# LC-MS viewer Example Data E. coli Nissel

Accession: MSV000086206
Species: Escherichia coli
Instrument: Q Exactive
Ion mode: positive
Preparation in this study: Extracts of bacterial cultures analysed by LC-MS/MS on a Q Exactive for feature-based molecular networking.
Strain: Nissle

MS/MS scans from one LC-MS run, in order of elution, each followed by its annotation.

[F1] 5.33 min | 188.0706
111.0805|425
117.0574|173
125.0961|378
130.0652|899 = C9H8N+ loss of C2H2O2
132.0809|209
144.0445|227
145.0523|716
146.0603|102
153.0912|302
156.0443|481 = C10H6NO+ loss of CH4O
160.0757|8988 = C10H10NO+ loss of CO
171.1012|96
174.0550|1169 = C10H8NO2+ loss of CH2
188.0706|9999 = C11H10NO2+ (precursor)
Call: Ion formula C11H10NO2+; adduct and structure open. May be an in-source fragment. Confidence 0.99.

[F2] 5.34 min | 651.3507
86.0965|1233 = C5H12N+
120.0810|1380 = C8H10N+
130.0652|765 = C9H8N+
136.0762|2942 = C8H10NO+
141.1020|986 = C7H13N2O+
155.0820|851 = C7H11N2O2+
159.0918|9999 = C10H11N2+
170.0604|770 = C11H8NO+
249.1603|2722 = C14H21N2O2+
272.1758|1570 = C16H22N3O+
277.1546|1452 = C15H21N2O3+
300.1707|1462 = C17H22N3O2+
375.2008|683
463.2328|2031 = C26H31N4O4+
Call: Ion C34H47N6O7+, likely [M+H]+ of C34H46N6O7; structure open. Class: Polypeptides. Confidence 0.98.

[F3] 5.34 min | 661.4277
86.0965|635 = C5H12N+
91.8678|323
115.0079|329
141.9131|286
278.0860|320 = C9H13N5NaO4+
350.2051|820
403.2684|571
437.9109|376
449.2729|2291
516.3520|750
562.3580|3042
661.4257|9999 = C32H58N6NaO7+ (precursor)
Call: Ion C32H58N6NaO7+, likely [M+Na]+ of C32H58N6O7; structure open. Class: Polypeptides. This ion alone may not settle the call. Confidence 0.91.

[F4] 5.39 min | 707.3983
86.0965|5283 = C5H12N+
91.8668|663
120.0808|9999 = C8H10N+
173.1286|611 = C8H17N2O2+
201.1231|3340 = C9H17N2O3+
219.1339|1658 = C9H19N2O4+
229.1184|1769 = C10H17N2O4+
233.1649|5561 = C14H21N2O+
261.1597|2861 = C15H21N2O2+
298.1387|572
316.1484|1153
371.9708|527
376.1867|6713 = C19H26N3O5+
445.2078|704
Call: Ion C34H55N6O10+, likely [M+H]+ of C34H54N6O10; structure open. Class: Carboxylic acids and derivatives. Confidence 0.91.

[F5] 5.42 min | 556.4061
86.0965|8383 = C5H12N+
136.0757|771 = C8H10NO+
171.1491|642 = C9H19N2O+
185.1650|6576 = C10H21N2O+
199.1803|2013 = C11H23N2O+
213.1598|9999 = C11H21N2O2+
227.1754|2646 = C12H23N2O2+
249.1595|609 = C14H21N2O2+
267.2055|534
280.1753|474 = C12H26NO6+
312.2296|2829
326.2439|2275 = C17H32N3O3+
340.2592|582 = C18H34N3O3+
425.3132|942 = C22H41N4O4+
Call: Ion C28H54N5O6+, likely [M+H]+ of C28H53N5O6; structure open. Confidence 0.99.

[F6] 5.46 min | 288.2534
81.0699|59 = C6H9+
85.1013|936 = C6H13+
88.0757|243 = C4H10NO+
95.0856|223 = C7H11+
102.0914|69 = C5H12NO+
106.0863|276 = C4H12NO2+
113.0961|1329 = C7H13O+
183.1743|845 = C12H23O+
226.2177|73 = C14H28NO+ loss of C2H6O2
270.2428|1019 = C16H32NO2+ loss of H2O
288.2534|9999 = C16H34NO3+ (precursor)
Call: Ion formula C16H34NO3+; adduct and structure open. Confidence 1.00.

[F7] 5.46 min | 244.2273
81.0701|108 = C6H9+
83.0856|66
85.1013|1471 = C6H13+
95.0855|371 = C7H11+
100.0755|61
109.1009|100 = C8H13+
113.0960|1865 = C7H13O+
167.1064|51
183.1743|1086 = C12H23O+ loss of C2H7NO
226.2166|830 = C14H28NO+ loss of H2O
244.2272|9999 = C14H30NO2+ (precursor)
Call: Ion C14H30NO2+, likely [M+H]+ of C14H29NO2; structure open. Confidence 0.91.
Chance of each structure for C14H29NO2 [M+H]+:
- CCCCCCC(=O)CCCCCNCCO (in silico), p=0.12
- not listed, p=0.88

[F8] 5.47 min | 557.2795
86.0965|2641 = C5H12N+
120.0808|9999 = C8H10N+
133.0319|130
150.0582|889 = C5H12NO2S+
203.1180|250
233.1414|166
233.1649|3278 = C14H21N2O+
251.1207|201
261.1598|1649 = C15H21N2O2+
297.1267|3354
363.2067|120
408.2313|149
Call: Ion formula C29H41N4O5S+; adduct and structure open. Class: Polypeptides. Confidence 0.99.
